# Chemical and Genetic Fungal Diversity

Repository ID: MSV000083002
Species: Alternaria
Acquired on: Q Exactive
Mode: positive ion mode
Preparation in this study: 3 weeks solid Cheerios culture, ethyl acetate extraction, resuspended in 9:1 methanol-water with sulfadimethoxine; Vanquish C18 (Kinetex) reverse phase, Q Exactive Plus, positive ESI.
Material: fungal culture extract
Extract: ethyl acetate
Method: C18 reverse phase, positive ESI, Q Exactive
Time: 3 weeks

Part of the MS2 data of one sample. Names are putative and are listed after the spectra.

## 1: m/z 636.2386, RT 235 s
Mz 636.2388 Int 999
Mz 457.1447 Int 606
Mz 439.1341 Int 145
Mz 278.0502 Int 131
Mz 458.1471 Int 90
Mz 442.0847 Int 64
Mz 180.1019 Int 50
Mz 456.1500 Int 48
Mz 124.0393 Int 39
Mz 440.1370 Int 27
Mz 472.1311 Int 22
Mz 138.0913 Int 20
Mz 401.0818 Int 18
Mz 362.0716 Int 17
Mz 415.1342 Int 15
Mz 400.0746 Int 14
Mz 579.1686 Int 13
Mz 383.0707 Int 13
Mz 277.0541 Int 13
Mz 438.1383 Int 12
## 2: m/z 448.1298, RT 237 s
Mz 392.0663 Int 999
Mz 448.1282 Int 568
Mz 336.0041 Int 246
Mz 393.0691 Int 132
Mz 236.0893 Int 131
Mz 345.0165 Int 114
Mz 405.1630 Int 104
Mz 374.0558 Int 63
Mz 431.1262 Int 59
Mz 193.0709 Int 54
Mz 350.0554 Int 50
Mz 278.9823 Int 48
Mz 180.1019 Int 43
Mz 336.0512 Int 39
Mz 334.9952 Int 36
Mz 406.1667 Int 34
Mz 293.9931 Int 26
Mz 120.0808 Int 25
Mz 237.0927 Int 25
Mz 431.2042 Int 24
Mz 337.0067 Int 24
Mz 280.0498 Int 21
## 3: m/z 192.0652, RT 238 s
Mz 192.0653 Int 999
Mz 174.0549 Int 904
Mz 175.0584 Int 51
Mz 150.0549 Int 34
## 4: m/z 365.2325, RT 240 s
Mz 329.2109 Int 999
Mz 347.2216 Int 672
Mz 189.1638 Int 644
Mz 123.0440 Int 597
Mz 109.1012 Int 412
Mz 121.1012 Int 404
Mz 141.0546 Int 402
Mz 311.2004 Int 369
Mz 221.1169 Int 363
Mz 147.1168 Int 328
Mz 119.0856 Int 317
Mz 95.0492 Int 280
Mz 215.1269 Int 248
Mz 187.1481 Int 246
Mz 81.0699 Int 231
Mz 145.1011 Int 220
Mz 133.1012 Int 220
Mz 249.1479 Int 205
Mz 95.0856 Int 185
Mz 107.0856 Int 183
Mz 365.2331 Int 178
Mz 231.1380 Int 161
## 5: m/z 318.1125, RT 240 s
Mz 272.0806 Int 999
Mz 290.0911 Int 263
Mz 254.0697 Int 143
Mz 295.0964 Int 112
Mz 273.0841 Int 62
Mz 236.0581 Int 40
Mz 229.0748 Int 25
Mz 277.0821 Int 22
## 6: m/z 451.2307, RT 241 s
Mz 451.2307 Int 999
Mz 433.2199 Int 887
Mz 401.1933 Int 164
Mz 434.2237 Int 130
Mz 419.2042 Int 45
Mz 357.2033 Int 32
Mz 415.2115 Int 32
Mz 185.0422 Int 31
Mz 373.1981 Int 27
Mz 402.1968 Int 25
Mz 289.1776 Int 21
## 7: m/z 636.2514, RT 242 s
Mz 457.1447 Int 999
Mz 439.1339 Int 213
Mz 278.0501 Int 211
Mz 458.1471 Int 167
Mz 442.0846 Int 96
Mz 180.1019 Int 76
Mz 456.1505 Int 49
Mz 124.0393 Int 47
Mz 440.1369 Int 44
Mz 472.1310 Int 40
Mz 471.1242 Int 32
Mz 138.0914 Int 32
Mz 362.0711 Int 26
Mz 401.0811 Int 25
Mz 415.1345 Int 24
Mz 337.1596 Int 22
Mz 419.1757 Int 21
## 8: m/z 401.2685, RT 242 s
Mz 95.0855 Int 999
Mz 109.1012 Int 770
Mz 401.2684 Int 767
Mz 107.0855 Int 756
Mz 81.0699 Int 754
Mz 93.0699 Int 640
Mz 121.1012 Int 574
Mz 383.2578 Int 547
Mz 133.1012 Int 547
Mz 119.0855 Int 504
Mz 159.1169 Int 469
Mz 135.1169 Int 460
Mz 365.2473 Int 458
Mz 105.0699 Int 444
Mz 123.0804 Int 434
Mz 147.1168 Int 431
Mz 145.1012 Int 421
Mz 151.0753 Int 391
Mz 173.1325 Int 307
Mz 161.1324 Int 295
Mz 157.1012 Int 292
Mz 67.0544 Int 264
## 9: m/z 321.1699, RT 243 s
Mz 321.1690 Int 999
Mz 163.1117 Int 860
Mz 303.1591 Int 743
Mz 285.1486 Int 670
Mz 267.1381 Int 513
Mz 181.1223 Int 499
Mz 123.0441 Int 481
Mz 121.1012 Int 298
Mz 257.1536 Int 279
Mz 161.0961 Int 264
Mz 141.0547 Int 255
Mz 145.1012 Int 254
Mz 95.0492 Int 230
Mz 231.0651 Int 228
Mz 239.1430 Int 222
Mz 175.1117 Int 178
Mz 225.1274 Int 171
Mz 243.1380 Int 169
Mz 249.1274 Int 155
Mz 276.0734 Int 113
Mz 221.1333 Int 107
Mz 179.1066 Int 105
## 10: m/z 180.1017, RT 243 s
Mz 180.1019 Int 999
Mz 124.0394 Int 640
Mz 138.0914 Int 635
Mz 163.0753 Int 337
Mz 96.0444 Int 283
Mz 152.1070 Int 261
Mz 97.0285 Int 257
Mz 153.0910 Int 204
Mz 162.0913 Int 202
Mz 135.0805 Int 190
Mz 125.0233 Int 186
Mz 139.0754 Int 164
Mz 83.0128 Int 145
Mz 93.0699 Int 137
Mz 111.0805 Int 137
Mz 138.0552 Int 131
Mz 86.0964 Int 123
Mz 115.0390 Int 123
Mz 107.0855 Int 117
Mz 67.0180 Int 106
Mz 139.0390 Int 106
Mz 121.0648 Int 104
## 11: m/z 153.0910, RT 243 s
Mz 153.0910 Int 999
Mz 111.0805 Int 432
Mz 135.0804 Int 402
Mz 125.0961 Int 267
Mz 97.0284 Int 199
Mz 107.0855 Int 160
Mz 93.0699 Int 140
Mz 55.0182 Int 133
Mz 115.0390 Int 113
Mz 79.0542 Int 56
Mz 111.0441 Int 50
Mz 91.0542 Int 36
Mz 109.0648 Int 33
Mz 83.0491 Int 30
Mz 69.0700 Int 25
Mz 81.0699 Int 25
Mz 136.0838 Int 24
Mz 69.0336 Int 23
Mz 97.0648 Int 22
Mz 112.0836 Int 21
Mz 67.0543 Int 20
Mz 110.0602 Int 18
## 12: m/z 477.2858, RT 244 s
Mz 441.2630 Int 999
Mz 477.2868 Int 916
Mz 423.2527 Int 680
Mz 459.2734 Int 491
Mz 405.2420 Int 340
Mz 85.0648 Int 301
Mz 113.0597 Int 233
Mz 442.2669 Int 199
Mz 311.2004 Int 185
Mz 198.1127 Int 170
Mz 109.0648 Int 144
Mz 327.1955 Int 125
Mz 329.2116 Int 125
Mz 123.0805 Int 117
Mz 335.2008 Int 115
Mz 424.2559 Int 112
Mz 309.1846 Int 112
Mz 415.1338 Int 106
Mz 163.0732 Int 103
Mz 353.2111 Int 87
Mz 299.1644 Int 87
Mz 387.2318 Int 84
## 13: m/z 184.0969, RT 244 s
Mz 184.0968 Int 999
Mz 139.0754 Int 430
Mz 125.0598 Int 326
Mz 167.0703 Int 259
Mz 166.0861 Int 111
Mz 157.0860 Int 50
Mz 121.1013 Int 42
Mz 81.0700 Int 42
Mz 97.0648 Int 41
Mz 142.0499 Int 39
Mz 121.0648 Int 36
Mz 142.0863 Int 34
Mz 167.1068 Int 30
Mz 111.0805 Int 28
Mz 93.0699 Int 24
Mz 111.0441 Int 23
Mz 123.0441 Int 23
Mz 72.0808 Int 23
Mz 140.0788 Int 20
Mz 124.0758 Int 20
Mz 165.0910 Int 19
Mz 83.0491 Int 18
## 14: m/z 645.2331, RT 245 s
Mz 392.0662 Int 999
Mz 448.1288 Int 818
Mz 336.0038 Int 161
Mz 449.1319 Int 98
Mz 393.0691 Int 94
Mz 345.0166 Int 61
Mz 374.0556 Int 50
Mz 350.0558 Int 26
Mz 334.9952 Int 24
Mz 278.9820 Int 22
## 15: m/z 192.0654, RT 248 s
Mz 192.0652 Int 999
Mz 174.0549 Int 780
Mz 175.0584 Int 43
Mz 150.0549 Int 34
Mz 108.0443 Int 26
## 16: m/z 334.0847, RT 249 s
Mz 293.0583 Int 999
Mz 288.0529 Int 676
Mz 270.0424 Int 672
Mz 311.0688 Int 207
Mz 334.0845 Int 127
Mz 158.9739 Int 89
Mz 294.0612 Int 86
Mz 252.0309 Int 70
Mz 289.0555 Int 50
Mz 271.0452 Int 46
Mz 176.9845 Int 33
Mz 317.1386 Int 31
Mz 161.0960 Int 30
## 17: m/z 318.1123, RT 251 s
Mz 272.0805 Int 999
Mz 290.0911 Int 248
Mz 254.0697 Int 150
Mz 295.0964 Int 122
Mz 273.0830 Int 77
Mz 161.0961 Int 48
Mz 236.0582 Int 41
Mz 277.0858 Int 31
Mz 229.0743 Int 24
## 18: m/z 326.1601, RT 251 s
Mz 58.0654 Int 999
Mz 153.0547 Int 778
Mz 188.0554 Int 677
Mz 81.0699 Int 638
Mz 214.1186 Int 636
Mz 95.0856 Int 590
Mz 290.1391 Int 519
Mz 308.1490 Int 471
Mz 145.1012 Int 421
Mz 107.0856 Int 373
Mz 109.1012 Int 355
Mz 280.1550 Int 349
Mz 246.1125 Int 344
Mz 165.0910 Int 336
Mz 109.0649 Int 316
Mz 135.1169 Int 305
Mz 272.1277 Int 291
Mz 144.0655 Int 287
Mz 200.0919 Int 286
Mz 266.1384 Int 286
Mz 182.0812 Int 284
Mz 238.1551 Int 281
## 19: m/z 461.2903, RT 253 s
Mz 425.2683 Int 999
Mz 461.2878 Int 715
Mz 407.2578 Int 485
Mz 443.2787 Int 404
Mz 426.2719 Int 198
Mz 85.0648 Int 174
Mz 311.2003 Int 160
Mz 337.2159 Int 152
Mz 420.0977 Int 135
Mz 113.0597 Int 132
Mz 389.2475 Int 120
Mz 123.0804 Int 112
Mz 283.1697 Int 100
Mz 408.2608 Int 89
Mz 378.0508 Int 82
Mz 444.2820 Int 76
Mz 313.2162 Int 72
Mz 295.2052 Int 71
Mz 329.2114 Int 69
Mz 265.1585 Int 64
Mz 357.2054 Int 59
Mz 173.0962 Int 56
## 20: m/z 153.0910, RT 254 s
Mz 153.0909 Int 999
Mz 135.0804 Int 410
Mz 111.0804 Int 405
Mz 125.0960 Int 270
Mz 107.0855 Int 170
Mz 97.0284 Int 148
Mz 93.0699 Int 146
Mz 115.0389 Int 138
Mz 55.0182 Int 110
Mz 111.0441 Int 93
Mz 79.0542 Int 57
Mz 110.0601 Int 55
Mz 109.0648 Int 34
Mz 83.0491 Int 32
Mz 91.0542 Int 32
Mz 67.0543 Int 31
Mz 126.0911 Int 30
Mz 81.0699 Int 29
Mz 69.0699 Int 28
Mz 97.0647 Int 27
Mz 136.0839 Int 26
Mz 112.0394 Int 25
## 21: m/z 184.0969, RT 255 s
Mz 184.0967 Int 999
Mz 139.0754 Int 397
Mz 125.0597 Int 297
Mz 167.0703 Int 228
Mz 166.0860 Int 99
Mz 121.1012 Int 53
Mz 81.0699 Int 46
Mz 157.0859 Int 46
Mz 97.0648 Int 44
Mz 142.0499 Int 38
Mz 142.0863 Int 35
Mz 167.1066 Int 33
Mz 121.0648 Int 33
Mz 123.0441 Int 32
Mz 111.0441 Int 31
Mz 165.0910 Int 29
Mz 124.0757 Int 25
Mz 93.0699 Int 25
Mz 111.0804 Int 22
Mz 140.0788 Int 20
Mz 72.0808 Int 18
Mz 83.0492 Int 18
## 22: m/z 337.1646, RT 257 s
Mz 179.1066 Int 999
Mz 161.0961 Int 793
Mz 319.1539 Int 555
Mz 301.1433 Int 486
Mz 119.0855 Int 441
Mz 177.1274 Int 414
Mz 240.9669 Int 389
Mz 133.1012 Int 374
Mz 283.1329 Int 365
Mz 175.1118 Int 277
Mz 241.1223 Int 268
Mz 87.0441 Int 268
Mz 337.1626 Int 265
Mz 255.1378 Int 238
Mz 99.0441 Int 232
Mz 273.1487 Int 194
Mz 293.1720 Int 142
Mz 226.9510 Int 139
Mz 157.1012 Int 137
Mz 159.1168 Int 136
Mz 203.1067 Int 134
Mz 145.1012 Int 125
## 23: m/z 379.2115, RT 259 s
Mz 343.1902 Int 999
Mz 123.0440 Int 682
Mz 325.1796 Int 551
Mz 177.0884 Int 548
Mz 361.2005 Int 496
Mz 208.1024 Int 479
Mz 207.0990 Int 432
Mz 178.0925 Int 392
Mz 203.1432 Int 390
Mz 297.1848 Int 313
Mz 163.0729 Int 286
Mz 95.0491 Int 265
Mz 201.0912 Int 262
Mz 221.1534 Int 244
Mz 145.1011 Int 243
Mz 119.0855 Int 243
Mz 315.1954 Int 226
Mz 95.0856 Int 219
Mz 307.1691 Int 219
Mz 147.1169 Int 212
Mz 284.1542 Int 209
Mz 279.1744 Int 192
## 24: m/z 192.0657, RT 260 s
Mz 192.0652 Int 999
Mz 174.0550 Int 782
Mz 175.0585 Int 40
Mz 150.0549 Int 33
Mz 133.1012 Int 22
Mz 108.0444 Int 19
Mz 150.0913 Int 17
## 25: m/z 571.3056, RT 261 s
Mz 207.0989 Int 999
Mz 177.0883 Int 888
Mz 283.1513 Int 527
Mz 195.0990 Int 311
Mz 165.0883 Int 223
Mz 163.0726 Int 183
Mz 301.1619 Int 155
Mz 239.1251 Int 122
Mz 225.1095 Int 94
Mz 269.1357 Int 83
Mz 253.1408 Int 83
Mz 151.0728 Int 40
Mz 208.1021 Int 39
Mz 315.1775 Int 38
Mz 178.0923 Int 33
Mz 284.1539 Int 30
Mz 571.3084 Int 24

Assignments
1 (636.2386): No confident match or formula.
2 (448.1298): No annotation.
3 (192.0652): Composition C10H10NO3+; not identified further. Confidence 1.00.
Fragment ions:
174.0549 = C10H8NO2+ (loss of H2O)
192.0653 = C10H10NO3+ (precursor)
4 (365.2325): Composition C21H33O5+; not identified further. Confidence 1.00.
Fragment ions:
81.0699 = C6H9+
95.0492 = C6H7O+
95.0856 = C7H11+
107.0856 = C8H11+
109.1012 = C8H13+
119.0856 = C9H11+
121.1012 = C9H13+
123.0440 = C7H7O2+
133.1012 = C10H13+
141.0546 = C7H9O3+
145.1011 = C11H13+
147.1168 = C11H15+
187.1481 = C14H19+
189.1638 = C14H21+
215.1269 = C11H19O4+
221.1169 = C13H17O3+
231.1380 = C15H19O2+
249.1479 = C15H21O3+
311.2004 = C21H27O2+ (loss of 3 H2O)
329.2109 = C21H29O3+ (loss of 2 H2O)
347.2216 = C21H31O4+ (loss of H2O)
365.2331 = C21H33O5+ (precursor)
5 (318.1125): No annotation.
6 (451.2307): Likely formula C22H36O8 ([M+Na]+, ion C22H36NaO8+).
Fragment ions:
419.2042 = C21H32NaO7+ (loss of CH4O)
433.2199 = C22H34NaO7+ (loss of H2O)
451.2307 = C22H36NaO8+ (precursor)
7 (636.2514): No annotation.
8 (401.2685): Composition C25H37O4+; not identified further. Confidence 1.00.
Fragment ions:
67.0544 = C5H7+
81.0699 = C6H9+
93.0699 = C7H9+
95.0855 = C7H11+
105.0699 = C8H9+
107.0855 = C8H11+
109.1012 = C8H13+
119.0855 = C9H11+
121.1012 = C9H13+
123.0804 = C8H11O+
133.1012 = C10H13+
135.1169 = C10H15+
145.1012 = C11H13+
147.1168 = C11H15+
151.0753 = C9H11O2+
157.1012 = C12H13+
159.1169 = C12H15+
161.1324 = C12H17+
173.1325 = C13H17+
365.2473 = C25H33O2+ (loss of 2 H2O)
383.2578 = C25H35O3+ (loss of H2O)
401.2684 = C25H37O4+ (precursor)
9 (321.1699): Likely formula C18H24O5 ([M+H]+, ion C18H25O5+).
Chance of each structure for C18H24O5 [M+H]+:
CC12CCC3C(CCC4(O)C(O)C(=O)C=CC34O)C1CCC2=O (4%)
Tricycloalternarene L, CC(CCC(=O)O)C1=CCC2(C)OC3=C(CC12)C(=O)CCC3O (3%)
Tricycloalternarene a, CC(CCC(=O)O)C1=CCC2(C)OC3=C(CC12)C(=O)C(O)CC3 (3%)
none of these (90%)
Fragment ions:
95.0492 = C6H7O+
121.1012 = C9H13+
123.0441 = C7H7O2+
141.0547 = C7H9O3+
145.1012 = C11H13+
161.0961 = C11H13O+
163.1117 = C11H15O+
175.1117 = C12H15O+
179.1066 = C11H15O2+
181.1223 = C11H17O2+
221.1333 = C17H17+
225.1274 = C16H17O+ (loss of C2H8O4)
239.1430 = C17H19O+ (loss of CH6O4)
243.1380 = C16H19O2+ (loss of C2H6O3)
249.1274 = C18H17O+ (loss of H8O4)
257.1536 = C17H21O2+ (loss of CH2O2 + H2O)
267.1381 = C18H19O2+ (loss of 3 H2O)
285.1486 = C18H21O3+ (loss of 2 H2O)
303.1591 = C18H23O4+ (loss of H2O)
321.1690 = C18H25O5+ (precursor)
10 (180.1017): Ion formula probably C10H14NO2+. Confidence 0.87.
Fragment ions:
67.0180 = C4H3O+
83.0128 = C4H3O2+ (loss of C6H11N)
93.0699 = C7H9+ (loss of C3H5NO2)
96.0444 = C5H6NO+ (loss of C5H8O)
97.0285 = C5H5O2+ (loss of C5H9N)
107.0855 = C8H11+ (loss of C2H3NO2)
111.0805 = C7H11O+ (loss of C3H3NO)
121.0648 = C8H9O+ (loss of C2H5NO)
124.0394 = C6H6NO2+ (loss of C4H8)
135.0805 = C9H11O+ (loss of CH3NO)
138.0552 = C7H8NO2+ (loss of C3H6)
138.0914 = C8H12NO+ (loss of C2H2O)
139.0754 = C8H11O2+ (loss of C2H3N)
152.1070 = C9H14NO+ (loss of CO)
153.0910 = C9H13O2+ (loss of HCN)
162.0913 = C10H12NO+ (loss of H2O)
163.0753 = C10H11O2+ (loss of NH3)
180.1019 = C10H14NO2+ (precursor)
11 (153.0910): Composition C9H13O2+; not identified further.
Fragment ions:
55.0182 = C3H3O+ (loss of C6H10O)
67.0543 = C5H7+ (loss of C4H6O2)
69.0336 = C4H5O+ (loss of C5H8O)
69.0700 = C5H9+ (loss of C4H4O2)
79.0542 = C6H7+ (loss of C3H6O2)
81.0699 = C6H9+ (loss of C3H4O2)
83.0491 = C5H7O+ (loss of C4H6O)
91.0542 = C7H7+ (loss of C2H6O2)
93.0699 = C7H9+ (loss of C2H4O2)
97.0284 = C5H5O2+ (loss of C4H8)
97.0648 = C6H9O+ (loss of C3H4O)
107.0855 = C8H11+ (loss of CH2O2)
109.0648 = C7H9O+ (loss of C2H4O)
111.0441 = C6H7O2+ (loss of C3H6)
111.0805 = C7H11O+ (loss of C2H2O)
125.0961 = C8H13O+ (loss of CO)
135.0804 = C9H11O+ (loss of H2O)
153.0910 = C9H13O2+ (precursor)
12 (477.2858): Composition C27H41O7+; not identified further. Confidence 1.00.
Fragment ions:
85.0648 = C5H9O+
109.0648 = C7H9O+
113.0597 = C6H9O2+
123.0805 = C8H11O+
299.1644 = C19H23O3+
311.2004 = C21H27O2+
327.1955 = C21H27O3+
329.2116 = C21H29O3+
387.2318 = C27H31O2+ (loss of H10O5)
405.2420 = C27H33O3+ (loss of H8O4)
423.2527 = C27H35O4+ (loss of 3 H2O)
441.2630 = C27H37O5+ (loss of 2 H2O)
459.2734 = C27H39O6+ (loss of H2O)
477.2868 = C27H41O7+ (precursor)
13 (184.0969): Likely formula C9H13NO3 ([M+H]+, ion C9H14NO3+). Confidence 0.92.
Chance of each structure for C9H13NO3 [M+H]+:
3-Aipta, CC(=O)C1=C(O)C(C(C)C)NC1=O (15%)
none of these (85%)
Fragment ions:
72.0808 = C4H10N+
81.0700 = C6H9+
83.0491 = C5H7O+
93.0699 = C7H9+ (loss of C2H5NO3)
97.0648 = C6H9O+ (loss of C3H5NO2)
111.0441 = C6H7O2+ (loss of C3H7NO)
111.0805 = C7H11O+ (loss of C2H3NO2)
121.0648 = C8H9O+ (loss of CH5NO2)
123.0441 = C7H7O2+ (loss of C2H7NO)
124.0758 = C7H10NO+ (loss of C2H4O2)
125.0598 = C7H9O2+ (loss of C2H5NO)
139.0754 = C8H11O2+ (loss of CH3NO)
142.0499 = C6H8NO3+ (loss of C3H6)
142.0863 = C7H12NO2+ (loss of C2H2O)
157.0860 = C8H13O3+ (loss of HCN)
166.0861 = C9H12NO2+ (loss of H2O)
167.0703 = C9H11O3+ (loss of NH3)
184.0968 = C9H14NO3+ (precursor)
14 (645.2331): Not annotated.
15 (192.0654): Composition C10H10NO3+; not identified further. Confidence 1.00.
Fragment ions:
150.0549 = C8H8NO2+ (loss of C2H2O)
174.0549 = C10H8NO2+ (loss of H2O)
192.0652 = C10H10NO3+ (precursor)
16 (334.0847): No annotation.
17 (318.1123): Unknown.
18 (326.1601): Likely formula C16H23NO6 ([M+H]+, ion C16H24NO6+). Confidence 0.88.
Fragment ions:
58.0654 = C3H8N+
81.0699 = C6H9+
95.0856 = C7H11+
107.0856 = C8H11+
109.0649 = C7H9O+
109.1012 = C8H13+
135.1169 = C10H15+
144.0655 = C6H10NO3+
145.1012 = C11H13+
153.0547 = C8H9O3+
165.0910 = C10H13O2+
182.0812 = C9H12NO3+
188.0554 = C7H10NO5+
200.0919 = C9H14NO4+
246.1125 = C14H16NO3+ (loss of C2H8O3)
266.1384 = C14H20NO4+ (loss of C2H4O2)
272.1277 = C16H18NO3+ (loss of 3 H2O)
280.1550 = C15H22NO4+ (loss of CH2O2)
290.1391 = C16H20NO4+ (loss of 2 H2O)
308.1490 = C16H22NO5+ (loss of H2O)
19 (461.2903): Composition C27H41O6+; not identified further. Likely class: Steroids and steroid derivatives.
Fragment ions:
85.0648 = C5H9O+
113.0597 = C6H9O2+
123.0804 = C8H11O+
173.0962 = C12H13O+
283.1697 = C19H23O2+
295.2052 = C21H27O+
311.2003 = C21H27O2+
313.2162 = C21H29O2+
329.2114 = C21H29O3+
357.2054 = C22H29O4+
389.2475 = C27H33O2+ (loss of H8O4)
407.2578 = C27H35O3+ (loss of 3 H2O)
425.2683 = C27H37O4+ (loss of 2 H2O)
443.2787 = C27H39O5+ (loss of H2O)
461.2878 = C27H41O6+ (precursor)
20 (153.0910): Composition C9H13O2+; not identified further. Confidence 1.00.
Fragment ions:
55.0182 = C3H3O+ (loss of C6H10O)
67.0543 = C5H7+ (loss of C4H6O2)
69.0699 = C5H9+ (loss of C4H4O2)
79.0542 = C6H7+ (loss of C3H6O2)
81.0699 = C6H9+ (loss of C3H4O2)
83.0491 = C5H7O+ (loss of C4H6O)
91.0542 = C7H7+ (loss of C2H6O2)
93.0699 = C7H9+ (loss of C2H4O2)
97.0284 = C5H5O2+ (loss of C4H8)
97.0647 = C6H9O+ (loss of C3H4O)
107.0855 = C8H11+ (loss of CH2O2)
109.0648 = C7H9O+ (loss of C2H4O)
111.0441 = C6H7O2+ (loss of C3H6)
111.0804 = C7H11O+ (loss of C2H2O)
125.0960 = C8H13O+ (loss of CO)
135.0804 = C9H11O+ (loss of H2O)
153.0909 = C9H13O2+ (precursor)
21 (184.0969): Likely formula C9H13NO3 ([M+H]+, ion C9H14NO3+).
Chance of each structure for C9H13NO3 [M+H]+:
3-Aipta, CC(=O)C1=C(O)C(C(C)C)NC1=O (15%)
none of these (85%)
Fragment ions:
72.0808 = C4H10N+
81.0699 = C6H9+
83.0492 = C5H7O+
93.0699 = C7H9+ (loss of C2H5NO3)
97.0648 = C6H9O+ (loss of C3H5NO2)
111.0441 = C6H7O2+ (loss of C3H7NO)
111.0804 = C7H11O+ (loss of C2H3NO2)
121.0648 = C8H9O+ (loss of CH5NO2)
123.0441 = C7H7O2+ (loss of C2H7NO)
124.0757 = C7H10NO+ (loss of C2H4O2)
125.0597 = C7H9O2+ (loss of C2H5NO)
139.0754 = C8H11O2+ (loss of CH3NO)
142.0499 = C6H8NO3+ (loss of C3H6)
142.0863 = C7H12NO2+ (loss of C2H2O)
157.0859 = C8H13O3+ (loss of HCN)
166.0860 = C9H12NO2+ (loss of H2O)
167.0703 = C9H11O3+ (loss of NH3)
184.0967 = C9H14NO3+ (precursor)
22 (337.1646): Likely formula C18H24O6 ([M+H]+, ion C18H25O6+). Confidence 0.75.
Chance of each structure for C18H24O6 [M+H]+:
Dihydrotetrodecamycin, CC1OC(=O)C2=C1OC1C(O)C3(O)CCCCC3C(C)(C2=O)C1C (5%)
CC(CCC(=O)O)C1=CCC2(C)OC3=C(CC12)C(=O)C(O)CC3O (in silico) (3%)
none of these (92%)
Fragment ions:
87.0441 = C4H7O2+
99.0441 = C5H7O2+
119.0855 = C9H11+
133.1012 = C10H13+
145.1012 = C11H13+
157.1012 = C12H13+
159.1168 = C12H15+
161.0961 = C11H13O+
175.1118 = C12H15O+
177.1274 = C12H17O+
179.1066 = C11H15O2+
203.1067 = C13H15O2+
241.1223 = C16H17O2+ (loss of C2H8O4)
255.1378 = C17H19O2+ (loss of CH6O4)
273.1487 = C17H21O3+ (loss of CH2O2 + H2O)
283.1329 = C18H19O3+ (loss of 3 H2O)
301.1433 = C18H21O4+ (loss of 2 H2O)
319.1539 = C18H23O5+ (loss of H2O)
337.1626 = C18H25O6+ (precursor)
23 (379.2115): Likely formula C21H30O6 ([M+H]+, ion C21H31O6+).
Fragment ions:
95.0491 = C6H7O+
95.0856 = C7H11+
119.0855 = C9H11+
123.0440 = C7H7O2+
145.1011 = C11H13+
147.1169 = C11H15+
201.0912 = C13H13O2+
203.1432 = C14H19O+
221.1534 = C14H21O2+
279.1744 = C20H23O+
297.1848 = C20H25O2+ (loss of CH6O4)
307.1691 = C21H23O2+ (loss of H8O4)
315.1954 = C20H27O3+ (loss of CH2O2 + H2O)
325.1796 = C21H25O3+ (loss of 3 H2O)
343.1902 = C21H27O4+ (loss of 2 H2O)
361.2005 = C21H29O5+ (loss of H2O)
24 (192.0657): Composition C10H10NO3+; not identified further.
Fragment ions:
150.0549 = C8H8NO2+ (loss of C2H2O)
174.0550 = C10H8NO2+ (loss of H2O)
192.0652 = C10H10NO3+ (precursor)
25 (571.3056): Unknown.
